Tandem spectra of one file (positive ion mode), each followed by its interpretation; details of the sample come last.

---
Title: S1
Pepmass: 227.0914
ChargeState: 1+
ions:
  107.049: 255  # C7H7O+
  123.080: 27
  139.075: 24
  149.096: 20
  153.055: 235  # C8H9O3+ (C3H6O2 lost)
  167.070: 999  # C9H11O3+ (C2H4O2 lost)
  169.086: 43  # C9H13O3+ (C2H2O2 lost)
  195.065: 19
  209.118: 26
  227.092: 27  # C11H15O5+ (precursor)
Ion formula C11H15O5+; adduct and structure open. Eluted at 13.0 min.

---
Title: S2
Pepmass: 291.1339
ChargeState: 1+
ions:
  120.081: 999  # C8H10N+
  180.102: 800  # C10H14NO2+
  189.091: 220  # C12H13O2+
  203.107: 260  # C13H15O2+ (C2H4N2O2 lost)
  217.086: 221  # C13H13O3+ (C2H6N2O lost)
  231.101: 384  # C14H15O3+ (CH4N2O lost)
  231.113: 970  # C13H15N2O2+ (C2H4O2 lost)
  245.117: 415
  273.111: 254
  291.135: 639  # C15H19N2O4+ (precursor)
Ion formula C15H19N2O4+; adduct and structure open. Eluted at 13.0 min.
Candidates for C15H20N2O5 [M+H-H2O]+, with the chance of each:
COC(=O)C(Cc1ccccc1)NC(=O)C(N)CCC(=O)O: 11%
something else: 89%

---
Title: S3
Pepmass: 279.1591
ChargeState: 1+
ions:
  149.023: 999  # C8H5O3+
  173.096: 73  # C12H13O+
  191.107: 59  # C12H15O2+ (C4H8O2 lost)
  201.091: 80  # C13H13O2+ (C3H10O2 lost)
  205.086: 90  # C12H13O3+ (C4H10O lost)
  215.107: 59  # C14H15O2+ (C2H8O2 lost)
  219.102: 111  # C13H15O3+ (C3H8O lost)
  233.117: 124  # C14H17O3+ (C2H6O lost)
  261.111: 102
  279.159: 78  # C16H23O4+ (precursor)
Ion C16H23O4+, likely [M+H]+ of C16H22O4; structure open. Likely class: Benzene and substituted derivatives. Eluted at 13.0 min.

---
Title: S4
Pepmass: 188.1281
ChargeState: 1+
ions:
  86.096: 999  # C5H12N+
  110.068: 73
  128.107: 820  # C7H14NO+ (C2H4O2 lost)
  138.063: 77
  142.094: 70
  142.159: 55
  146.118: 546  # C7H16NO2+ (C2H2O lost)
  156.074: 73
  156.102: 115  # C8H14NO2+ (CH4O lost)
  170.089: 65
Ion C9H18NO3+, likely [M+H]+ of C9H17NO3; structure open. Likely class: Carboxylic acids and derivatives. Eluted at 13.0 min.

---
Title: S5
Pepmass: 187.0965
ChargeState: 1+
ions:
  81.070: 616  # C6H9+
  99.080: 221  # C6H11O+ (C3H4O3 lost)
  109.065: 999  # C7H9O+ (C2H6O3 lost)
  109.101: 207  # C8H13+ (CH2O4 lost)
  113.060: 664  # C6H9O2+ (C3H6O2 lost)
  127.075: 530  # C7H11O2+ (C2H4O2 lost)
  137.060: 826  # C8H9O2+ (CH6O2 lost)
  141.091: 705  # C8H13O2+ (CH2O2 lost)
  155.070: 837  # C8H11O3+ (CH4O lost)
  169.086: 654  # C9H13O3+ (H2O lost)
Ion C9H15O4+, likely [M+H]+ of C9H14O4; structure open. Eluted at 13.0 min.

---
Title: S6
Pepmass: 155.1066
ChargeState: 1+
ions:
  67.054: 250  # C5H7+ (C4H8O2 lost)
  81.070: 222  # C6H9+ (C3H6O2 lost)
  93.070: 63  # C7H9+ (C2H6O2 lost)
  95.049: 85  # C6H7O+ (C3H8O lost)
  95.086: 338  # C7H11+ (C2H4O2 lost)
  109.065: 87  # C7H9O+ (C2H6O lost)
  109.101: 999  # C8H13+ (CH2O2 lost)
  119.086: 57  # C9H11+ (2 H2O lost)
  137.096: 181  # C9H13O+ (H2O lost)
  155.107: 255  # C9H15O2+ (precursor)
Ion C9H15O2+, likely [M+H]+ of C9H14O2; structure open. Eluted at 13.0 min.
Candidates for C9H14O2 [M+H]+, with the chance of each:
5-pent-1-enyloxolan-2-one, CCCC=CC1CCC(=O)O1: 18%
something else: 82%

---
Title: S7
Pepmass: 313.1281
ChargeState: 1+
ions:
  175.075: 645  # C11H11O2+
  207.102: 653  # C12H15O3+
  217.086: 679  # C13H13O3+ (C2H8O4 lost)
  235.097: 999  # C13H15O4+ (C2H6O3 lost)
  249.112: 731  # C14H17O4+ (CH2O2 + H2O lost)
  253.107: 680  # C13H17O5+ (C2H4O2 lost)
  263.092: 755  # C14H15O5+ (CH6O2 lost)
  267.123: 633  # C14H19O5+ (CH2O2 lost)
  281.102: 688  # C14H17O6+ (CH4O lost)
  295.117: 704  # C15H19O6+ (H2O lost)
Ion C15H21O7+, likely [M+H]+ of C15H20O7; structure open. Eluted at 13.0 min.

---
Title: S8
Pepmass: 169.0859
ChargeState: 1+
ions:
  81.070: 87  # C6H9+ (C3H4O3 lost)
  95.049: 77  # C6H7O+ (C3H6O2 lost)
  107.086: 127  # C8H11+ (CH2O3 lost)
  109.065: 226  # C7H9O+ (C2H4O2 lost)
  123.080: 80  # C8H11O+ (CH2O2 lost)
  123.117: 66
  137.060: 999  # C8H9O2+ (CH4O lost)
  141.091: 124  # C8H13O2+ (CO lost)
  151.112: 86
  169.086: 188  # C9H13O3+ (precursor)
Ion formula C9H13O3+; adduct and structure open. Eluted at 13.1 min.

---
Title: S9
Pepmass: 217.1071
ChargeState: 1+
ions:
  111.044: 405  # C6H7O2+
  111.117: 348  # C8H15+
  125.060: 340  # C7H9O2+ (C3H8O3 lost)
  135.044: 380  # C8H7O2+ (C2H10O3 lost)
  143.070: 999  # C7H11O3+ (C3H6O2 lost)
  153.055: 343  # C8H9O3+ (C2H8O2 lost)
  155.070: 502  # C8H11O3+ (C2H6O2 lost)
  173.081: 651  # C8H13O4+ (C2H4O lost)
  185.081: 231  # C9H13O4+ (CH4O lost)
  217.107: 690  # C10H17O5+ (precursor)
Best ion formula, uncertain: C10H17O5+. Eluted at 13.1 min.

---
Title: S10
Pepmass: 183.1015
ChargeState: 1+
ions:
  95.086: 37
  105.034: 21
  109.065: 24
  123.044: 15
  123.080: 366  # C8H11O+ (C2H4O2 lost)
  141.091: 282  # C8H13O2+ (C2H2O lost)
  151.075: 999  # C9H11O2+ (CH4O lost)
  165.091: 11
  183.102: 23  # C10H15O3+ (precursor)
Ion formula C10H15O3+; adduct and structure open. Eluted at 13.1 min.

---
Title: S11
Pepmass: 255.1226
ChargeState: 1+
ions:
  119.086: 999  # C9H11+
  177.091: 206  # C11H13O2+ (C2H6O3 lost)
  177.127: 271  # C12H17O+ (CH2O4 lost)
  179.107: 164  # C11H15O2+ (C2H4O3 lost)
  181.086: 166  # C10H13O3+ (C3H6O2 lost)
  195.102: 235  # C11H15O3+ (C2H4O2 lost)
  205.122: 192
  223.097: 141  # C12H15O4+ (CH4O lost)
  237.113: 190  # C13H17O4+ (H2O lost)
  255.123: 148  # C13H19O5+ (precursor)
Ion formula C13H19O5+; adduct and structure open. Eluted at 13.1 min.

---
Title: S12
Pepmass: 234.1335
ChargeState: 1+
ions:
  97.065: 71  # C6H9O+
  111.044: 86  # C6H7O2+
  125.060: 545  # C7H9O2+
  143.070: 53  # C7H11O3+ (C3H9NO2 lost)
  153.055: 999  # C8H9O3+ (C2H11NO2 lost)
  157.086: 313  # C8H13O3+ (C2H7NO2 lost)
  171.065: 43  # C8H11O4+ (C2H9NO lost)
  185.081: 720  # C9H13O4+ (CH7NO lost)
  216.102: 20
  217.107: 38
Ion C10H20NO5+, likely [M+NH4]+ of C10H16O5; structure open. Eluted at 13.1 min.
Candidates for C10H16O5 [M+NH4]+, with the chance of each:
dimethyl 3-acetylhexanedioate, COC(=O)CCC(CC(=O)OC)C(C)=O: 7%
dimethyl 4-oxooctanedioate, COC(=O)CCCC(=O)CCC(=O)OC: 4%
something else: 89%

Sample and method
Listed for the study as a whole: Synechococcus, environmental samples
Mass spectrometer: Q Exactive HF
Preparation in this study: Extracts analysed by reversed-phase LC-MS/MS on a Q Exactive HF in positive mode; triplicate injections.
Method: positive mode LC-MS/MS, Q Exactive HF
Study: DOM Interlab-LCMS 2021 - Lab24
Keywords: InterLab Study, DOM
